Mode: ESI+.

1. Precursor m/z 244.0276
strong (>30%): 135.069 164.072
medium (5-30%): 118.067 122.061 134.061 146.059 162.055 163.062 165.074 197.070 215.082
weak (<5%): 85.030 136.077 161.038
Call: Ion C9H10NO5S+, likely [M+H]+ of C9H9NO5S; structure open. tR 127 s.
Candidates for C9H9NO5S [M+H]+, with the chance of each: 0.20 O=C1CCc2cc(OS(=O)(=O)O)ccc2N1 (in silico) | 0.80 none of these
Assigned peaks: 122.061: C7H8NO+ (loss of C2H2O4S) | 134.061: C8H8NO+ (loss of CH2O4S) | 135.069: C8H9NO+• | 136.077: C8H10NO+ (loss of CO4S) | 162.055: C9H8NO2+ (loss of H2O3S) | 164.072: C9H10NO2+ (loss of SO3)

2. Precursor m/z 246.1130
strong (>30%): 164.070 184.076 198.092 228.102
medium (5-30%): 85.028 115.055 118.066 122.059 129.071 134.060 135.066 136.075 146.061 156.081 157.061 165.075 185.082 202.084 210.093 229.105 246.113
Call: Precursor ion composition C14H16NO3+; no structure assigned. tR 136 s.
Assigned peaks: 85.028: C4H5O2+ (loss of C10H11NO) | 115.055: C9H7+ (loss of C5H9NO3) | 118.066: C8H8N+ (loss of C6H8O3) | 129.071: C10H9+ (loss of C4H7NO3) | 134.060: C8H8NO+ (loss of C6H8O2) | 146.061: C9H8NO+ (loss of C5H8O2) | 156.081: C11H10N+ (loss of C3H6O3) | 184.076: C12H10NO+ (loss of C2H6O2) | 198.092: C13H12NO+ (loss of CH4O2) | 210.093: C14H12NO+ (loss of 2 H2O) | 228.102: C14H14NO2+ (loss of H2O) | 246.113: C14H16NO3+ (precursor)

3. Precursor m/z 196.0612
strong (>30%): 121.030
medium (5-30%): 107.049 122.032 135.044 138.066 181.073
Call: Ion formula C9H10NO4+; adduct and structure open. tR 180 s.
Assigned peaks: 107.049: C7H7O+ (loss of C2H3NO3) | 121.030: C7H5O2+ (loss of C2H5NO2) | 135.044: C8H7O2+ (loss of CH3NO2)

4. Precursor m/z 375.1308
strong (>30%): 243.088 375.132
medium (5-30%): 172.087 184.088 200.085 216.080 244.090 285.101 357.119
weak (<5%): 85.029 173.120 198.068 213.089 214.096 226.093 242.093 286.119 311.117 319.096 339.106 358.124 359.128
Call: Ion C17H19N4O6+, likely [M+H]+ of C17H18N4O6; structure open. tR 202 s.
Candidates for C17H18N4O6 [M+H]+, with the chance of each: 0.27 Cc1cc2nc3c(=O)[nH]c(=O)nc-3n(CC(O)C(O)C(=O)CO)c2cc1C | 0.06 Cc1cc2nc3c(=O)[nH]c(=O)nc-3n(CC3OC(O)C(O)C3O)c2cc1C | 0.67 none of these
Assigned peaks: 172.087: C10H10N3+ | 184.088: C11H10N3+ (loss of C6H9NO6) | 213.089: C9H13N2O4+ (loss of C8H6N2O2) | 319.096: C15H15N2O6+ (loss of C2H4N2) | 375.132: C17H19N4O6+ (precursor)

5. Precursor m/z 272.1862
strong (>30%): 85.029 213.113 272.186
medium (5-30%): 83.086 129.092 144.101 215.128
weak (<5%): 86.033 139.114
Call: Ion formula C14H26NO4+; adduct and structure open. tR 209 s.
Assigned peaks: 83.086: C6H11+ (loss of C8H15NO4) | 85.029: C4H5O2+ (loss of C10H21NO2) | 129.092: C7H13O2+ (loss of C7H13NO2) | 213.113: C11H17O4+ (loss of C3H9N) | 215.128: C11H19O4+ (loss of C3H7N) | 272.186: C14H26NO4+ (precursor)

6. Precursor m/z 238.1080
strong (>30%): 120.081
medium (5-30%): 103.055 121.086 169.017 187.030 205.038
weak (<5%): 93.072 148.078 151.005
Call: Ion C12H16NO4+, likely [M+H]+ of C12H15NO4; structure open. Class: Carboxylic acids and derivatives. tR 218 s.
Candidates for C12H15NO4 [M+H]+, with the chance of each: 0.08 N-lactoyl-phenylalanine, CC(O)C(=O)NC(Cc1ccccc1)C(=O)O | 0.04 2-[(2S)-2-amino-3-phenylpropanoyl]oxypropanoic acid, CC(OC(=O)C(N)Cc1ccccc1)C(=O)O | 0.88 none of these
Assigned peaks: 103.055: C8H7+ (loss of C4H9NO4) | 120.081: C8H10N+ (loss of C4H6O4)

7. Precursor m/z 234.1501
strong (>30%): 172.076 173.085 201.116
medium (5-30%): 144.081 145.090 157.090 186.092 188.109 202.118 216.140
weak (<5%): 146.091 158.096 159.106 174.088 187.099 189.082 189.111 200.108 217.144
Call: Ion formula C14H20NO2+; adduct and structure open. tR 238 s.
Assigned peaks: 144.081: C10H10N+ (loss of C4H10O2) | 145.090: C10H11N+• | 157.090: C11H11N+• | 172.076: C11H10NO+ (loss of C3H10O) | 173.085: C11H11NO+• | 186.092: C12H12NO+ (loss of C2H8O) | 188.109: C12H14NO+ (loss of C2H6O) | 201.116: C13H15NO+• | 216.140: C14H18NO+ (loss of H2O)

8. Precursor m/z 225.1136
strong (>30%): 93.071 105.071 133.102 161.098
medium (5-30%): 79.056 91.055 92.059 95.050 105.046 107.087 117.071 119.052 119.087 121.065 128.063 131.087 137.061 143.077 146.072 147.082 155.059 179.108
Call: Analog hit: Loliolide | CC1(C)CC(O)CC2(C)OC(=O)C=C12 | [M+H]+ | delta +27.9949 | +CO. That gives C12H16O4 ([M+H]+). The formula is firmer than the structure. tR 248 s.
Assigned peaks: 91.055: C7H7+ (loss of C5H10O4) | 93.071: C7H9+ (loss of C5H8O4) | 95.050: C6H7O+ (loss of C6H10O3) | 105.071: C8H9+ (loss of C4H8O4) | 107.087: C8H11+ (loss of C4H6O4) | 117.071: C9H9+ (loss of C3H8O4) | 119.087: C9H11+ (loss of C3H6O4) | 121.065: C8H9O+ (loss of C4H8O3) | 128.063: C10H8+• | 137.061: C8H9O2+ (loss of C4H8O2) | 147.082: C10H11O+ (loss of C2H6O3) | 179.108: C11H15O2+ (loss of CH2O2)

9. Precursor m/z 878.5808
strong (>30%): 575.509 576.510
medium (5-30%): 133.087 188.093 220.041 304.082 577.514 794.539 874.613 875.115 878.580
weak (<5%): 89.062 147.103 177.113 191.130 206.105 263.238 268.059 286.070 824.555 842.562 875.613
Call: Ion formula C45H85NO13P+; adduct and structure open. tR 643 s.
Assigned peaks: 147.103: C7H15O3+ | 188.093: C8H14NO4+ | 575.509: C37H67O4+ | 794.539: C44H77NO9P+ (loss of CH8O4) | 878.580: C45H85NO13P+ (precursor)

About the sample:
Source given for the study: food metagenome
Acquired on: maXis
Extract: ethanol
Material: food and beverage
Method: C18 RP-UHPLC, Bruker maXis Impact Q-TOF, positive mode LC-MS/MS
Dataset: Global Foodomics dataset 3500
